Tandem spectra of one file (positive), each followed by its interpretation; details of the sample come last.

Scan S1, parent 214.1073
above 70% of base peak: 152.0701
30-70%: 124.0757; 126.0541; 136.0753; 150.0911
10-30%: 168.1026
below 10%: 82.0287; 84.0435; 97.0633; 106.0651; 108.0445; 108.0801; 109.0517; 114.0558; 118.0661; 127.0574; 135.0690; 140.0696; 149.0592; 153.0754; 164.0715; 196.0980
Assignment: Ion C10H16NO4+, likely [M+H]+ of C10H15NO4; structure open. Estimated probability 0.96. Elutes at 2.4 min.
Annotated peaks: 82.0287 = C4H4NO+ (C6H12O3 lost) | 108.0445 = C6H6NO+ (C4H10O3 lost) | 108.0801 = C7H10N+ (C3H6O4 lost) | 124.0757 = C7H10NO+ (C3H6O3 lost) | 126.0541 = C6H8NO2+ (C4H8O2 lost) | 136.0753 = C8H10NO+ (C2H6O3 lost) | 140.0696 = C7H10NO2+ (C3H6O2 lost) | 150.0911 = C9H12NO+ (CH2O2 + H2O lost) | 152.0701 = C8H10NO2+ (C2H6O2 lost)

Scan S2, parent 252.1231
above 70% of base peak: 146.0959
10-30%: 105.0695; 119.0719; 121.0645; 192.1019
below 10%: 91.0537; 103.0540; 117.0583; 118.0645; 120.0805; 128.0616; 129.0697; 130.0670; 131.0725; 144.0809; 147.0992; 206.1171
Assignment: Ion C13H18NO4+, likely [M+H]+ of C13H17NO4; structure open. Class: Carboxylic acids and derivatives. Estimated probability 1.00. Elutes at 2.5 min.
Annotated peaks: 91.0537 = C7H7+ (C6H11NO4 lost) | 105.0695 = C8H9+ (C5H9NO4 lost) | 118.0645 = C8H8N+ (C5H10O4 lost) | 119.0719 = C8H9N+• | 120.0805 = C8H10N+ (C5H8O4 lost) | 121.0645 = C8H9O+ (C5H9NO3 lost) | 129.0697 = C10H9+ (C3H9NO4 lost) | 146.0959 = C10H12N+ (C3H6O4 lost) | 192.1019 = C11H14NO2+ (C2H4O2 lost) | 206.1171 = C12H16NO2+ (CH2O2 lost)
Candidates for C13H17NO4 [M+H]+, with the chance of each: 1-methyl hydrogen 3-phenyl-2(s),2'(s)-iminodipropionate, COC(=O)C(Cc1ccccc1)NC(C)C(=O)O: 0.24 | other: 0.76

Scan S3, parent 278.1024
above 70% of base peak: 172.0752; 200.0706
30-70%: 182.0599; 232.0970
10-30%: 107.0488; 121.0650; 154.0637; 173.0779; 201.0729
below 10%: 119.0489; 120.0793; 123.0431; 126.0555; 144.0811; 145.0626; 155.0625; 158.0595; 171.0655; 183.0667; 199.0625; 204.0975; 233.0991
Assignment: Ion C14H16NO5+, likely [M+H]+ of C14H15NO5; structure open. Estimated probability 0.98. Elutes at 2.6 min.
Annotated peaks: 107.0488 = C7H7O+ (C7H9NO4 lost) | 119.0489 = C8H7O+ (C6H9NO4 lost) | 121.0650 = C8H9O+ (C6H7NO4 lost) | 126.0555 = C6H8NO2+ (C8H8O3 lost) | 144.0811 = C10H10N+ (C4H6O5 lost) | 158.0595 = C10H8NO+ (C4H8O4 lost) | 171.0655 = C8H11O4+ (C6H5NO lost) | 172.0752 = C11H10NO+ (C3H6O4 lost) | 182.0599 = C12H8NO+ (C2H8O4 lost) | 200.0706 = C12H10NO2+ (C2H6O3 lost) | 232.0970 = C13H14NO3+ (CH2O2 lost)

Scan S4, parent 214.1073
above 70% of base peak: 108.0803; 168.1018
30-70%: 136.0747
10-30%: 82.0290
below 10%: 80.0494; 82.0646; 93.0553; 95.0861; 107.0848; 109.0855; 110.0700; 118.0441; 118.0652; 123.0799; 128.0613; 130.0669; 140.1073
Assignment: Ion C10H16NO4+, likely [M+H]+ of C10H15NO4; structure open. Estimated probability 0.98. Elutes at 2.8 min.
Annotated peaks: 80.0494 = C5H6N+ (C5H10O4 lost) | 82.0290 = C4H4NO+ (C6H12O3 lost) | 82.0646 = C5H8N+ (C5H8O4 lost) | 93.0553 = C3H9O3+ (C7H7NO lost) | 95.0861 = C7H11+ (C3H5NO4 lost) | 107.0848 = C8H11+ (C2H5NO4 lost) | 108.0803 = C7H10N+ (C3H6O4 lost) | 118.0652 = C8H8N+ (C2H8O4 lost) | 136.0747 = C8H10NO+ (C2H6O3 lost) | 140.1073 = C8H14NO+ (C2H2O3 lost) | 168.1018 = C9H14NO2+ (CH2O2 lost)
Candidates for C10H15NO4 [M+H]+, with the chance of each: kainic acid, C=C(C)C1CNC(C(=O)O)C1CC(=O)O: 0.33 | CC1(C)OC(=O)CC2C(C(=O)O)NCC21: 0.12 | other: 0.55

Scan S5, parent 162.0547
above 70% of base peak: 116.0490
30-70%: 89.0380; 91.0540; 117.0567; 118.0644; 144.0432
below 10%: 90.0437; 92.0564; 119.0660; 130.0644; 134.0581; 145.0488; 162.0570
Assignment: [M+H]+ of Indole-3-carboxylic acid (C9H7NO2); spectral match. O=C(O)c1c[nH]c2ccccc12 A positional isomer or stereoisomer could give the same spectrum. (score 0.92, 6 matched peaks). Elutes at 2.9 min.
Annotated peaks: 89.0380 = C7H5+ (C2H3NO2 lost) | 91.0540 = C7H7+ (C2HNO2 lost) | 116.0490 = C8H6N+ (CH2O2 lost) | 117.0567 = C8H7N+• | 118.0644 = C8H8N+ (CO2 lost) | 144.0432 = C9H6NO+ (H2O lost)

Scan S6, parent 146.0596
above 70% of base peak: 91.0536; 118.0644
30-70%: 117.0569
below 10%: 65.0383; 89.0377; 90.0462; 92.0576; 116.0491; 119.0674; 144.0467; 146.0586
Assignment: Ion formula C9H8NO+; adduct and structure open. Estimated probability 1.00. Elutes at 2.9 min.
Annotated peaks: 65.0383 = C5H5+ (C4H3NO lost) | 89.0377 = C7H5+ (C2H3NO lost) | 91.0536 = C7H7+ (C2HNO lost) | 116.0491 = C8H6N+ (CH2O lost) | 117.0569 = C8H7N+• | 118.0644 = C8H8N+ (CO lost) | 146.0586 = precursor

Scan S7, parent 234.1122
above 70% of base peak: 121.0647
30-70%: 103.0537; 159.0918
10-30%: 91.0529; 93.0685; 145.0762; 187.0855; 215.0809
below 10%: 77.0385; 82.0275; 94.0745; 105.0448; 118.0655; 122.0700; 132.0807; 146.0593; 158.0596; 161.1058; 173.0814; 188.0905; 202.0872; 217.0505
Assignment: Ion formula C13H16NO3+; adduct and structure open. Estimated probability 0.92. Elutes at 2.9 min.
Annotated peaks: 77.0385 = C6H5+ (C7H11NO3 lost) | 103.0537 = C8H7+ (C5H9NO3 lost) | 118.0655 = C8H8N+ (C5H8O3 lost) | 121.0647 = C8H9O+ (C5H7NO2 lost) | 132.0807 = C9H10N+ (C4H6O3 lost) | 146.0593 = C9H8NO+ (C4H8O2 lost) | 158.0596 = C10H8NO+ (C3H8O2 lost)

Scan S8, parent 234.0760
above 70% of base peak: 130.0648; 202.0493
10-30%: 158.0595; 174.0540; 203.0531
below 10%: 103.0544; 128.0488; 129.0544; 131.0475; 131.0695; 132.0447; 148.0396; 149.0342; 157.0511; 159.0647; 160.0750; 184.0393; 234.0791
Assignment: Ion C12H12NO4+, likely [M+H]+ of C12H11NO4; structure open. Estimated probability 0.94. Elutes at 3.0 min.
Annotated peaks: 103.0544 = C8H7+ (C4H5NO4 lost) | 128.0488 = C9H6N+ (C3H6O4 lost) | 130.0648 = C9H8N+ (C3H4O4 lost) | 148.0396 = C8H6NO2+ (C4H6O2 lost) | 158.0595 = C10H8NO+ (C2H4O3 lost) | 174.0540 = C10H8NO2+ (C2H4O2 lost) | 184.0393 = C11H6NO2+ (CH6O2 lost) | 202.0493 = C11H8NO3+ (CH4O lost)

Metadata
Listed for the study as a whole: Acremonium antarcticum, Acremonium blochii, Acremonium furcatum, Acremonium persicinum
Acquired on: impact HD
Preparation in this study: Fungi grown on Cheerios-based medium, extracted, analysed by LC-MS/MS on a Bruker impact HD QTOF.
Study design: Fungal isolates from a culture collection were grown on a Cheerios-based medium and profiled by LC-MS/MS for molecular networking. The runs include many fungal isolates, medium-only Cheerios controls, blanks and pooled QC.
This injection: medium: Cheerios-based medium; method: LC-MS/MS, Bruker impact HD
Data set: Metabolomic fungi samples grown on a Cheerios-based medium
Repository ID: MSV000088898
